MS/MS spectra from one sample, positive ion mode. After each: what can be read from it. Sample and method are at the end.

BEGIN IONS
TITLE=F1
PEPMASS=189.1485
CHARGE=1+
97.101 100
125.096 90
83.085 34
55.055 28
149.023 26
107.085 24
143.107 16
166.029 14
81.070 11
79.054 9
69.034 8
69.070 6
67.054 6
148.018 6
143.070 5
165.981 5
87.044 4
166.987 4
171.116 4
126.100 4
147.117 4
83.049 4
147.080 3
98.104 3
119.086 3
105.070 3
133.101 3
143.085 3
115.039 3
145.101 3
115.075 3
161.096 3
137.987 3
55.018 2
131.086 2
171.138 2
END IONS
C10H21O3+; most likely C10H20O3 as [M+H]+. No structure assigned. Observed at 265 s.
Assigned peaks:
- m/z 55.055 C4H7+ (C6H14O3 lost)
- m/z 67.054 C5H7+ (C5H14O3 lost)
- m/z 69.034 C4H5O+ (C6H16O2 lost)
- m/z 69.070 C5H9+ (C5H12O3 lost)
- m/z 79.054 C6H7+ (C4H14O3 lost)
- m/z 81.070 C6H9+ (C4H12O3 lost)
- m/z 83.085 C6H11+ (C4H10O3 lost)
- m/z 87.044 C4H7O2+ (C6H14O lost)
- m/z 97.101 C7H13+ (C3H8O3 lost)
- m/z 107.085 C8H11+ (C2H10O3 lost)
- m/z 125.096 C8H13O+ (C2H8O2 lost)
- m/z 143.107 C8H15O2+ (C2H6O lost)

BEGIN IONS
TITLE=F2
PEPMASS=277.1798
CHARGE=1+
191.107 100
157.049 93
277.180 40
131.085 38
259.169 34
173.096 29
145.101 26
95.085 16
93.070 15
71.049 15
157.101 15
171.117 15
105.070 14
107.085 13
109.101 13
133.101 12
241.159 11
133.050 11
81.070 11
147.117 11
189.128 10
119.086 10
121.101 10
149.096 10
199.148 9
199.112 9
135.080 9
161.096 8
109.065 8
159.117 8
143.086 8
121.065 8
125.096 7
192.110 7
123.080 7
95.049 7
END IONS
Composition C17H25O3+; not identified further. Observed at 254 s.
Assigned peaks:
- m/z 71.049 C4H7O+
- m/z 81.070 C6H9+ (C11H16O3 lost)
- m/z 93.070 C7H9+ (C10H16O3 lost)
- m/z 95.049 C6H7O+ (C11H18O2 lost)
- m/z 95.085 C7H11+ (C10H14O3 lost)
- m/z 105.070 C8H9+ (C9H16O3 lost)
- m/z 107.085 C8H11+ (C9H14O3 lost)
- m/z 109.065 C7H9O+ (C10H16O2 lost)
- m/z 109.101 C8H13+ (C9H12O3 lost)
- m/z 119.086 C9H11+ (C8H14O3 lost)
- m/z 121.065 C8H9O+ (C9H16O2 lost)
- m/z 121.101 C9H13+ (C8H12O3 lost)
- m/z 123.080 C8H11O+ (C9H14O2 lost)
- m/z 125.096 C8H13O+ (C9H12O2 lost)
- m/z 131.085 C10H11+ (C7H14O3 lost)
- m/z 133.101 C10H13+ (C7H12O3 lost)
- m/z 135.080 C9H11O+ (C8H14O2 lost)
- m/z 143.086 C11H11+ (C6H14O3 lost)
- m/z 145.101 C11H13+ (C6H12O3 lost)
- m/z 147.117 C11H15+ (C6H10O3 lost)
- m/z 149.096 C10H13O+ (C7H12O2 lost)
- m/z 157.101 C12H13+ (C5H12O3 lost)
- m/z 159.117 C12H15+ (C5H10O3 lost)
- m/z 161.096 C11H13O+ (C6H12O2 lost)
- m/z 171.117 C13H15+ (C4H10O3 lost)
- m/z 173.096 C12H13O+ (C5H12O2 lost)
- m/z 189.128 C13H17O+ (C4H8O2 lost)
- m/z 191.107 C12H15O2+ (C5H10O lost)
- m/z 199.112 C14H15O+ (C3H10O2 lost)
- m/z 199.148 C15H19+ (C2H6O3 lost)
- m/z 241.159 C17H21O+ (2 H2O lost)
- m/z 259.169 C17H23O2+ (H2O lost)
- m/z 277.180 C17H25O3+ (precursor)

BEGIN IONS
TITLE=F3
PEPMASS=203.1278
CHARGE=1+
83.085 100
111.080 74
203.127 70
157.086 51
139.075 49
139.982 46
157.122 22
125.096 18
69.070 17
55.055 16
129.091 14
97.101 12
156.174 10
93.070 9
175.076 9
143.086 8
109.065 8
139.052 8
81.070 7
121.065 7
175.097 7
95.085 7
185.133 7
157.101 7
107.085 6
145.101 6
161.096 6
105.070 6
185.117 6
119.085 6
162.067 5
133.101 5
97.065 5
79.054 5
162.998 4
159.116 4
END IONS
C10H19O4+; most likely C10H18O4 as [M+H]+. No structure assigned. Observed at 259 s.
Assigned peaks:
- m/z 55.055 C4H7+ (C6H12O4 lost)
- m/z 69.070 C5H9+ (C5H10O4 lost)
- m/z 79.054 C6H7+ (C4H12O4 lost)
- m/z 81.070 C6H9+ (C4H10O4 lost)
- m/z 83.085 C6H11+ (C4H8O4 lost)
- m/z 93.070 C7H9+ (C3H10O4 lost)
- m/z 95.085 C7H11+ (C3H8O4 lost)
- m/z 97.065 C6H9O+ (C4H10O3 lost)
- m/z 97.101 C7H13+ (C3H6O4 lost)
- m/z 105.070 C8H9+ (C2H10O4 lost)
- m/z 107.085 C8H11+ (C2H8O4 lost)
- m/z 109.065 C7H9O+ (C3H10O3 lost)
- m/z 111.080 C7H11O+ (C3H8O3 lost)
- m/z 119.085 C9H11+ (CH8O4 lost)
- m/z 121.065 C8H9O+ (C2H10O3 lost)
- m/z 125.096 C8H13O+ (C2H6O3 lost)
- m/z 129.091 C7H13O2+ (C3H6O2 lost)
- m/z 139.075 C8H11O2+ (C2H8O2 lost)
- m/z 157.086 C8H13O3+ (C2H6O lost)
- m/z 157.122 C9H17O2+ (CH2O2 lost)
- m/z 175.097 C8H15O4+ (C2H4 lost)
- m/z 185.117 C10H17O3+ (H2O lost)
- m/z 203.127 C10H19O4+ (precursor)
Candidates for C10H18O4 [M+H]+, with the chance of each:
- 0.41 8-ethoxy-8-oxooctanoic acid, CCOC(=O)CCCCCCC(=O)O
- 0.05 Sebacic acid, O=C(O)CCCCCCCCC(=O)O
- 0.54 something else

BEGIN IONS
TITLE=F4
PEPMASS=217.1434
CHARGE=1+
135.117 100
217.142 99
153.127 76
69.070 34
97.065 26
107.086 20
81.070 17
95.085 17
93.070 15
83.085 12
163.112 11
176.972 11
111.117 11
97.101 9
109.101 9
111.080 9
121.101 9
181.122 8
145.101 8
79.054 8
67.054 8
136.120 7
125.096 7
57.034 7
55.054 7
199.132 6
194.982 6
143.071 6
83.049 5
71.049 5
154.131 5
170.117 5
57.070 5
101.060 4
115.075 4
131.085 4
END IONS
Composition C11H21O4+; not identified further. Observed at 261 s.
Assigned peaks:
- m/z 55.054 C4H7+ (C7H14O4 lost)
- m/z 57.034 C3H5O+ (C8H16O3 lost)
- m/z 57.070 C4H9+ (C7H12O4 lost)
- m/z 67.054 C5H7+ (C6H14O4 lost)
- m/z 69.070 C5H9+ (C6H12O4 lost)
- m/z 71.049 C4H7O+ (C7H14O3 lost)
- m/z 79.054 C6H7+ (C5H14O4 lost)
- m/z 81.070 C6H9+ (C5H12O4 lost)
- m/z 83.049 C5H7O+ (C6H14O3 lost)
- m/z 83.085 C6H11+ (C5H10O4 lost)
- m/z 93.070 C7H9+ (C4H12O4 lost)
- m/z 95.085 C7H11+ (C4H10O4 lost)
- m/z 97.065 C6H9O+ (C5H12O3 lost)
- m/z 97.101 C7H13+ (C4H8O4 lost)
- m/z 101.060 C5H9O2+ (C6H12O2 lost)
- m/z 107.086 C8H11+ (C3H10O4 lost)
- m/z 109.101 C8H13+ (C3H8O4 lost)
- m/z 111.080 C7H11O+ (C4H10O3 lost)
- m/z 111.117 C8H15+ (C3H6O4 lost)
- m/z 121.101 C9H13+ (C2H8O4 lost)
- m/z 125.096 C8H13O+ (C3H8O3 lost)
- m/z 135.117 C10H15+ (CH6O4 lost)
- m/z 143.071 C7H11O3+ (C4H10O lost)
- m/z 145.101 C11H13+ (H8O4 lost)
- m/z 153.127 C10H17O+ (CH2O2 + H2O lost)
- m/z 163.112 C11H15O+ (3 H2O lost)
- m/z 181.122 C11H17O2+ (2 H2O lost)
- m/z 199.132 C11H19O3+ (H2O lost)
- m/z 217.142 C11H21O4+ (precursor)

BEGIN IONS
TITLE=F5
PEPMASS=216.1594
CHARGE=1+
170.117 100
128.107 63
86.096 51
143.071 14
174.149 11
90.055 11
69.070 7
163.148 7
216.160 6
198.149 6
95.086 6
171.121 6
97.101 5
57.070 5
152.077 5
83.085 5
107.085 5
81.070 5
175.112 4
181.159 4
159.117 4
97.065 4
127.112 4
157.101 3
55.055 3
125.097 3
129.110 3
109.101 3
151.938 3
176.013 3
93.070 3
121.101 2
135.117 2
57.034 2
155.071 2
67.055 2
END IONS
[M+H]+ of C11H21NO3: Ethyl 3-(N-butylacetamido)propionate, CCCCN(CCC(=O)OCC)C(C)=O. Observed at 258 s.
Assigned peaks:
- m/z 57.070 C4H9+ from *CCCC
- m/z 69.070 C5H9+ (C6H13NO3 lost)
- m/z 81.070 C6H9+ (C5H13NO3 lost)
- m/z 83.085 C6H11+ (C5H11NO3 lost)
- m/z 86.096 C5H12N+ (C6H10O3 lost)
- m/z 90.055 C3H8NO2+ (C8H14O lost)
- m/z 95.086 C7H11+ (C4H11NO3 lost)
- m/z 97.101 C7H13+ (C4H9NO3 lost)
- m/z 107.085 C8H11+ (C3H11NO3 lost)
- m/z 128.107 C7H14NO+ from *CN(CCCC)C(C)=O
- m/z 143.071 C7H11O3+ (C4H11N lost)
- m/z 170.117 C9H16NO2+ (C2H6O lost)
- m/z 174.149 C9H20NO2+ (C2H2O lost)
- m/z 198.149 C11H20NO2+ (H2O lost)
- m/z 216.160 C11H22NO3+ (precursor)
Candidates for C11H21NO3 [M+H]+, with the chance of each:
- 0.90 Ethyl 3-(N-butylacetamido)propionate, CCCCN(CCC(=O)OCC)C(C)=O
- 0.10 something else

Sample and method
Source given for the study: built environment
MS platform: Q Exactive
Study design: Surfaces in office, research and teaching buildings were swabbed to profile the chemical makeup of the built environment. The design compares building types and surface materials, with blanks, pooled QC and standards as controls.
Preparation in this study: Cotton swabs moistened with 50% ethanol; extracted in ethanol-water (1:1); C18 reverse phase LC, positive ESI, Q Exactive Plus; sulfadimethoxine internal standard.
This injection: method: C18 positive ESI Q Exactive Plus; material: metal surface swab; surface location: door_handle_labOrOffice; setting: office building; extract: 50% ethanol
Study: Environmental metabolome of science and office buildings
